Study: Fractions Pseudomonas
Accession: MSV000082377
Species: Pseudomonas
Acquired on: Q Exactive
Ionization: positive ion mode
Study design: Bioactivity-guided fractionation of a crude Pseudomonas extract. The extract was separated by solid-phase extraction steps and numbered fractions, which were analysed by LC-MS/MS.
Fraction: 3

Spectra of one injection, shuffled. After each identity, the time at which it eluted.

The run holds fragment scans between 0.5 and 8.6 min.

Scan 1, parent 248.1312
86.0601/385 <C4H8NO+ (loss of C7H14O2S)>
90.0371/99 <C3H8NS+ (loss of C8H14O3)>
99.0804/57 <C6H11O+ (loss of C5H11NO2S)>
108.0477/535 <C3H10NOS+ (loss of C8H12O2)>
116.0167/39
141.0906/67 <C8H13O2+ (loss of C3H9NOS)>
184.1331/999 <C10H18NO2+ (loss of CH4OS)>
248.1321/37 <C11H22NO3S+ precursor>
Interpretation: Ion C11H22NO3S+; neutral C11H21NO3S, RDBE 2; structure open. It comes off at 2.5 min.

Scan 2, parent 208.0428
84.9598/85
89.0056/40 <C3H5OS+ (loss of C7H5NO)>
120.0444/753 <C7H6NO+ (loss of C3H4OS)>
125.9862/16
137.0054/23
143.9968/19
150.0371/23
178.0321/692 <C9H8NOS+ (loss of CH2O)>
190.0321/124 <C10H8NOS+ (loss of H2O)>
208.0427/999 <C10H10NO2S+ precursor>
Interpretation: Ion formula C10H10NO2S+; adduct and structure open. It comes off at 2.9 min.

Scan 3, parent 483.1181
81.0336/74 <C5H5O+>
134.0811/86 <C5H12NO3+>
144.0403/118 <C4H6N3O3+>
156.0402/103 <C5H6N3O3+>
178.0320/287
206.0270/519
208.0427/109
260.0874/104
261.0715/149
278.0979/999
Interpretation: Level 4: C17H16F2N8O7 | [M+H]+. It comes off at 2.5 min.

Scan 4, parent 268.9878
162.0104/71 <C9H5ClN+ (loss of C2H2ClNO2)>
170.0472/65
178.0054/57 <C9H5ClNO+ (loss of C2H2ClNO)>
180.0212/72 <C9H7ClNO+ (loss of C2ClNO)>
197.9871/148 <C9H6Cl2N+ (loss of C2HNO2)>
205.0163/824 <C10H6ClN2O+ (loss of CHClO)>
206.0244/72
233.0113/176 <C11H6ClN2O2+ (loss of HCl)>
240.9929/999 <C10H7Cl2N2O+ (loss of CO)>
268.9877/88 <C11H7Cl2N2O2+ precursor>
Interpretation: C11H7Cl2N2O2+; most likely C11H6Cl2N2O2 as [M+H]+. No structure assigned. It comes off at 2.7 min.

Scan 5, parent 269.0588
120.0443/247 <C7H6NO+ (loss of C4H7NO3S)>
173.0708/51 <C10H9N2O+ (loss of CH4O3S)>
178.0320/579 <C9H8NOS+ (loss of C2H5NO3)>
205.0430/87 <C10H9N2OS+ (loss of CH2O2 + H2O)>
206.0269/545 <C10H8NO2S+ (loss of CH5NO2)>
208.0428/66 <C10H10NO2S+ (loss of CH3NO2)>
219.0589/35
222.0582/82
224.0376/999 <C10H10NO3S+ (loss of CH3NO)>
237.0691/127
Interpretation: Tentative composition C11H13N2O4S+. It comes off at 2.5 min.

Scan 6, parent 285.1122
167.0856/135 <C13H11+ (loss of C4H6O4)>
178.0777/214 <C14H10+•>
179.0857/101 <C14H11+ (loss of C3H6O4)>
181.1011/173 <C14H13+ (loss of C3H4O4)>
193.1011/372 <C15H13+ (loss of C2H4O4)>
207.0379/139
211.1117/104 <C15H15O+ (loss of C2H2O3)>
221.0962/999 <C16H13O+ (loss of CH2O2 + H2O)>
239.1065/123 <C16H15O2+ (loss of CH2O2)>
249.0907/110 <C17H13O2+ (loss of 2 H2O)>
Interpretation: C17H17O4+; most likely C17H16O4 as [M+H]+. No structure assigned. It comes off at 3.0 min.

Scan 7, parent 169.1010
86.9557/12
115.0542/10
128.0620/24
129.0700/31 <C10H9+ (loss of C3H4)>
141.0698/240 <C11H9+ (loss of C2H4)>
153.0696/30 <C12H9+ (loss of CH4)>
154.0777/328 <C12H10+•>
167.0854/16
169.1012/999 <C13H13+ precursor>
Interpretation: Ion formula C13H13+; adduct and structure open. It comes off at 2.8 min.

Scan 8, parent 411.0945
137.0059/57 <C7H5OS+>
155.9936/33
205.0429/137 <C10H9N2OS+>
207.0586/120 <C10H11N2OS+>
242.0508/161 <C13H10N2OS+•>
258.0039/44 <C13H8NOS2+ (loss of C7H11N3O)>
258.0691/133 <C13H12N3OS+ (loss of C7H7NOS)>
275.0303/199 <C13H11N2OS2+ (loss of C7H8N2O)>
360.0813/93 <C20H14N3O2S+ (loss of H5NS)>
394.0677/999 <C20H16N3O2S2+ (loss of NH3)>
Interpretation: C20H19N4O2S2+; most likely C20H18N4O2S2 as [M+H]+. No structure assigned. It comes off at 2.7 min.

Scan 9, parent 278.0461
142.0260/20
178.0321/71 <C9H8NOS+ (loss of C2H5NaO3)>
205.0423/23
228.0090/617
246.0194/999 <C10H9NNaO3S+ (loss of CH4O)>
278.0457/116 <C11H13NNaO4S+ precursor>
Interpretation: C11H13NNaO4S+; most likely C11H13NO4S as [M+Na]+. No structure assigned. This ion alone may not settle the call. It comes off at 3.0 min.

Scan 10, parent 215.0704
97.0284/722 <C5H5O2+ (loss of C8H6O)>
119.0492/199 <C8H7O+ (loss of C5H4O2)>
131.0855/105 <C10H11+ (loss of C3O3)>
141.0698/999 <C11H9+ (loss of C2H2O3)>
145.0649/167 <C10H9O+ (loss of C3H2O2)>
153.0697/208 <C12H9+ (loss of CH2O3)>
169.0648/929 <C12H9O+ (loss of CH2O2)>
187.0758/93 <C12H11O2+ (loss of CO)>
197.0595/491 <C13H9O2+ (loss of H2O)>
215.0699/122 <C13H11O3+ precursor>
Interpretation: Ion formula C13H11O3+; adduct and structure open. It comes off at 2.4 min.

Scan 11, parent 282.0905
120.0444/21
161.0711/52 <C9H9N2O+ (loss of C3H7NO2S)>
190.0321/999 <C10H8NOS+ (loss of C2H8N2O2)>
207.0587/279 <C10H11N2OS+ (loss of C2H5NO2)>
208.0425/26
233.0382/42 <C11H9N2O2S+ (loss of CH7NO)>
250.0646/179 <C11H12N3O2S+ (loss of CH4O)>
Interpretation: Ion C12H16N3O3S+; neutral C12H15N3O3S, RDBE 7; structure open. It comes off at 3.3 min.

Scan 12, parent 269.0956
100.0215/116 <C4H6NS+ (loss of C8H11NO3)>
173.0709/999 <C10H9N2O+ (loss of C2H8O2S)>
178.0320/899 <C9H8NOS+ (loss of C3H9NO2)>
206.0271/163 <C10H8NO2S+ (loss of C2H9NO)>
219.0588/265 <C11H11N2OS+ (loss of CH6O2)>
222.0583/100 <C11H12NO2S+ (loss of CH5NO)>
224.0377/311 <C10H10NO3S+ (loss of C2H7N)>
237.0692/562 <C11H13N2O2S+ (loss of CH4O)>
251.0852/234 <C12H15N2O2S+ (loss of H2O)>
251.1271/261
Interpretation: C12H17N2O3S+; most likely C12H16N2O3S as [M+H]+. No structure assigned. It comes off at 2.6 min.

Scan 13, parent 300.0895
89.0056/29
120.0443/174 <C7H6NO+ (loss of C6H12O4S)>
129.0545/75 <C6H9O3+ (loss of C7H9NO2S)>
178.0321/121 <C9H8NOS+ (loss of C4H10O4)>
190.0320/999 <C10H8NOS+ (loss of C3H10O4)>
208.0427/763 <C10H10NO2S+ (loss of C3H8O3)>
282.0790/973 <C13H16NO4S+ (loss of H2O)>
300.0895/113 <C13H18NO5S+ precursor>
Interpretation: C13H18NO5S+; most likely C13H17NO5S as [M+H]+. No structure assigned. It comes off at 2.7 min.

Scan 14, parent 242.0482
120.0443/237 <C7H6NO+ (loss of C3H6O3S)>
136.0392/54 <C7H6NO2+ (loss of C3H6O2S)>
150.0370/36
178.0320/999 <C9H8NOS+ (loss of CH2O2 + H2O)>
194.0268/40 <C9H8NO2S+ (loss of CH4O2)>
206.0269/420 <C10H8NO2S+ (loss of 2 H2O)>
224.0376/375 <C10H10NO3S+ (loss of H2O)>
242.0480/419 <C10H12NO4S+ precursor>
Interpretation: C10H12NO4S+; most likely C10H11NO4S as [M+H]+. No structure assigned. It comes off at 2.5 min.
Chance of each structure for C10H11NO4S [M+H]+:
- O=C(O)c1ccccc1NC(CS)C(=O)O (in silico) 0.08
- Oc1ccccc1C1=NC(O)(C(O)O)CS1 (in silico) 0.04
- none of these 0.88

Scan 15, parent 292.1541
141.0697/340 <C11H9+ (loss of C5H13NO4)>
153.0698/482 <C12H9+ (loss of C4H13NO4)>
155.0854/321 <C12H11+ (loss of C4H11NO4)>
167.0855/327 <C13H11+ (loss of C3H11NO4)>
169.1011/999 <C13H13+ (loss of C3H9NO4)>
179.0854/972 <C14H11+ (loss of C2H11NO4)>
193.1010/808 <C15H13+ (loss of CH9NO4)>
197.0959/314 <C14H13O+ (loss of C2H9NO3)>
213.0909/302 <C14H13O2+ (loss of C2H9NO2)>
239.1065/182 <C16H15O2+ (loss of 2 H2O + NH3)>
Interpretation: C16H22NO4+; most likely C16H18O4 as [M+NH4]+. No structure assigned. It comes off at 3.2 min.

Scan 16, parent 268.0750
120.0443/188 <C7H6NO+ (loss of C4H8N2O2S)>
178.0320/166 <C9H8NOS+ (loss of C2H6N2O2)>
190.0320/97 <C10H8NOS+ (loss of CH6N2O2)>
208.0426/999 <C10H10NO2S+ (loss of CH4N2O)>
Interpretation: C11H14N3O3S+; most likely C11H13N3O3S as [M+H]+. No structure assigned. It comes off at 2.8 min.

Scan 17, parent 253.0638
120.0444/179 <C7H6NO+ (loss of C4H7NO2S)>
178.0321/157 <C9H8NOS+ (loss of C2H5NO2)>
190.0319/33
208.0427/999 <C10H10NO2S+ (loss of CH3NO)>
Interpretation: C11H13N2O3S+; most likely C11H12N2O3S as [M+H]+. No structure assigned. It comes off at 3.0 min.

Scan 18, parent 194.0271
120.0444/392 <C7H6NO+ (loss of C2H2OS)>
131.0855/84
132.0444/17 <C8H6NO+ (loss of CH2OS)>
133.0523/26
135.0440/93 <C8H7O2+ (loss of CHNS)>
159.0804/11
166.0322/65 <C8H8NOS+ (loss of CO)>
194.0270/999 <C9H8NO2S+ precursor>
Interpretation: Ion formula C9H8NO2S+; adduct and structure open. It comes off at 3.1 min.

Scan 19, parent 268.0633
82.0289/32
100.0395/29
114.0550/616 <C5H8NO2+ (loss of C7H6O2S)>
121.0284/999 <C7H5O2+ (loss of C5H9NO2S)>
148.0426/33
178.0324/30
204.0480/64 <C11H10NOS+ (loss of CH2O2 + H2O)>
208.0426/80 <C10H10NO2S+ (loss of C2H4O2)>
250.0531/103 <C12H12NO3S+ (loss of H2O)>
268.0653/59 <C12H14NO4S+ precursor>
Interpretation: C12H14NO4S+; most likely C12H13NO4S as [M+H]+. No structure assigned. It comes off at 3.1 min.

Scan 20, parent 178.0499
91.0542/16
107.0491/26 <C7H7O+ (loss of C2HNO2)>
119.0363/14
119.0490/48 <C8H7O+ (loss of CHNO2)>
121.0283/467 <C7H5O2+ (loss of C2H3NO)>
134.0597/35 <C8H8NO+ (loss of CO2)>
137.0472/41
178.0496/999 <C9H8NO3+ precursor>
Interpretation: Ion formula C9H8NO3+; adduct and structure open. It comes off at 2.6 min.

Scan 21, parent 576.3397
86.0965/218 <C5H12N+>
116.0704/120 <C5H10NO2+>
120.0808/999 <C8H10N+>
207.1131/49 <C11H15N2O2+>
229.1535/74
233.1653/52 <C14H21N2O+>
330.1805/257 <C18H24N3O3+>
348.1923/179 <C18H26N3O4+>
433.2802/102 <C23H37N4O4+ (loss of C6H9NO3)>
461.2757/72 <C24H37N4O5+ (loss of C5H9NO2)>
Interpretation: C29H46N5O7+; most likely C29H45N5O7 as [M+H]+. No structure assigned. Likely class: Polypeptides. It comes off at 3.1 min.
Chance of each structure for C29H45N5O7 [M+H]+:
- CCC(C)C(NC(=O)C(CC(C)C)NC(=O)C(CO)NC(=O)C(N)Cc1ccccc1)C(=O)N1CCCC1C(=O)O (in silico) 0.06
- CCC(C)C(NC(=O)C(N)Cc1ccccc1)C(=O)NC(CO)C(=O)NC(C(=O)N1CCCC1C(=O)O)C(C)CC (in silico) 0.04
- none of these 0.90

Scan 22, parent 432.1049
137.0055/408 <C7H5OS+>
137.0709/225 <C7H9N2O+>
161.0710/305 <C9H9N2O+>
173.0709/374 <C10H9N2O+>
207.0587/276 <C10H11N2OS+>
208.0427/999 <C10H10NO2S+>
216.0480/224
250.0358/118 <C12H12NOS2+ (loss of C8H10N2O3)>
414.0941/529 <C20H20N3O3S2+ (loss of H2O)>
432.1048/540 <C20H22N3O4S2+ precursor>
Interpretation: Ion formula C20H22N3O4S2+; adduct and structure open. It comes off at 3.1 min.

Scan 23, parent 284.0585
120.0443/206 <C7H6NO+ (loss of C5H8O4S)>
178.0320/169 <C9H8NOS+ (loss of C3H6O4)>
190.0319/102 <C10H8NOS+ (loss of C2H6O4)>
192.0477/37
208.0426/999 <C10H10NO2S+ (loss of C2H4O3)>
222.0585/42 <C11H12NO2S+ (loss of CH2O3)>
234.0585/93
252.0691/35
266.0482/57 <C12H12NO4S+ (loss of H2O)>
284.0586/450 <C12H14NO5S+ precursor>
Interpretation: Formula C12H13NO5S ([M+H]+), rings plus double bonds: 7. No structure assigned. It comes off at 3.3 min.

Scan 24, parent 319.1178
147.0440/831 <C9H7O2+ (loss of C8H12O4)>
155.0491/748 <C11H7O+ (loss of C6H12O5)>
155.0854/183 <C12H11+ (loss of C5H8O6)>
167.0853/168 <C13H11+ (loss of C4H8O6)>
173.0597/999 <C11H9O2+ (loss of C6H10O4)>
183.0803/334 <C13H11O+ (loss of C4H8O5)>
209.0961/219 <C15H13O+ (loss of C2H6O5)>
211.0752/827 <C14H11O2+ (loss of C3H8O4)>
237.0916/289 <C16H13O2+ (loss of CH6O4)>
239.1059/161 <C16H15O2+ (loss of CH4O4)>
Interpretation: Tentative composition C17H19O6+. It comes off at 2.6 min.

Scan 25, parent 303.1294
141.0405/70 <C4H5N4O2+ (loss of C7H14O4)>
142.0485/114 <C4H6N4O2+•>
143.0564/99 <C4H7N4O2+ (loss of C7H12O4)>
169.0721/167 <C6H9N4O2+ (loss of C5H10O4)>
170.0798/196 <C6H10N4O2+•>
171.0877/999 <C6H11N4O2+ (loss of C5H8O4)>
195.0882/107 <C8H11N4O2+ (loss of C3H8O4)>
213.0983/794 <C8H13N4O3+ (loss of C3H6O3)>
267.1089/218 <C11H15N4O4+ (loss of 2 H2O)>
303.1295/723 <C11H19N4O6+ precursor>
Interpretation: Ion formula C11H19N4O6+; adduct and structure open. It comes off at 3.0 min.

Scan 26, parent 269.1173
165.0698/249 <C13H9+ (loss of C4H8O3)>
166.0776/244 <C13H10+•>
167.0856/756 <C13H11+ (loss of C4H6O3)>
179.0858/344 <C14H11+ (loss of C3H6O3)>
181.1011/818 <C14H13+ (loss of C3H4O3)>
195.1168/662 <C15H15+ (loss of C2H2O3)>
205.1013/999 <C16H13+ (loss of CH2O2 + H2O)>
209.0962/410 <C15H13O+ (loss of C2H4O2)>
223.1119/881 <C16H15O+ (loss of CH2O2)>
251.1067/573 <C17H15O2+ (loss of H2O)>
Interpretation: Ion formula C17H17O3+; adduct and structure open. It comes off at 3.1 min.

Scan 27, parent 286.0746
75.0443/84 <C3H7O2+>
117.0006/44 <C4H5O2S+ (loss of C8H11NO3)>
137.0055/223 <C7H5OS+ (loss of C5H11NO4)>
162.0548/107 <C9H8NO2+ (loss of C3H8O3S)>
176.0706/999 <C10H10NO2+ (loss of C2H6O3S)>
194.0270/500 <C9H8NO2S+ (loss of C3H8O3)>
208.0427/322 <C10H10NO2S+ (loss of C2H6O3)>
222.0212/46 <C10H8NO3S+ (loss of C2H8O2)>
254.0478/101 <C11H12NO4S+ (loss of CH4O)>
286.0739/60 <C12H16NO5S+ precursor>
Interpretation: Tentative composition C12H16NO5S+. It comes off at 3.2 min.

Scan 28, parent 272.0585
86.9898/134 <C3H3OS+ (loss of C8H11NO4)>
119.0160/134 <C4H7O2S+ (loss of C7H7NO3)>
136.0392/357 <C7H6NO2+ (loss of C4H8O3S)>
138.0369/63 <C7H8NS+ (loss of C4H6O5)>
166.0319/123 <C8H8NOS+ (loss of C3H6O4)>
194.0269/999 <C9H8NO2S+ (loss of C2H6O3)>
222.0219/893 <C10H8NO3S+ (loss of CH6O2)>
240.0325/196 <C10H10NO4S+ (loss of CH4O)>
254.0478/319 <C11H12NO4S+ (loss of H2O)>
272.0584/318 <C11H14NO5S+ precursor>
Interpretation: C11H14NO5S+; most likely C11H13NO5S as [M+H]+. No structure assigned. It comes off at 2.5 min.

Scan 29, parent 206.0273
150.0371/129 <C8H8NS+ (loss of C2O2)>
178.0320/866 <C9H8NOS+ (loss of CO)>
206.0269/999 <C10H8NO2S+ precursor>
Interpretation: Ion formula C10H8NO2S+; adduct and structure open. It comes off at 2.4 min.

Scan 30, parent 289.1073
115.0539/240 <C9H7+ (loss of C7H10O5)>
129.0698/329 <C10H9+ (loss of C6H8O5)>
131.0855/201 <C10H11+ (loss of C6H6O5)>
157.0647/999 <C11H9O+ (loss of C5H8O4)>
175.0753/181 <C11H11O2+ (loss of C5H6O3)>
183.0803/621 <C13H11O+ (loss of C3H6O4)>
185.0598/534 <C12H9O2+ (loss of C4H8O3)>
211.0753/560 <C14H11O2+ (loss of C2H6O3)>
229.0864/312 <C14H13O3+ (loss of C2H4O2)>
256.9876/634
Interpretation: Ion formula C16H17O5+; adduct and structure open. It comes off at 2.7 min.
